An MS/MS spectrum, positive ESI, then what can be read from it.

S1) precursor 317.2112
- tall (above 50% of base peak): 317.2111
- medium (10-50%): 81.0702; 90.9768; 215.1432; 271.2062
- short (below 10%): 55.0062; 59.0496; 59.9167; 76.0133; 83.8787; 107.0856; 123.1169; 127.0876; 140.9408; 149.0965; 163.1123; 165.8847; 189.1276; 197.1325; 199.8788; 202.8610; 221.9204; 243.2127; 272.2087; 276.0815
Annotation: Ion formula C20H29O3+; adduct and structure open. Retention 6.2 min.
Assigned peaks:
  59.0496 = C3H7O+
  81.0702 = C6H9+
  107.0856 = C8H11+
  123.1169 = C9H15+
  149.0965 = C10H13O+
  163.1123 = C11H15O+
  189.1276 = C13H17O+
  197.1325 = C15H17+
  215.1432 = C15H19O+
  271.2062 = C19H27O+
  317.2111 = precursor

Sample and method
Sample origin: Rattus norvegicus
Acquired on: Q Exactive
Sex: female
Title: Nicotine Feeding Response Metabolomics
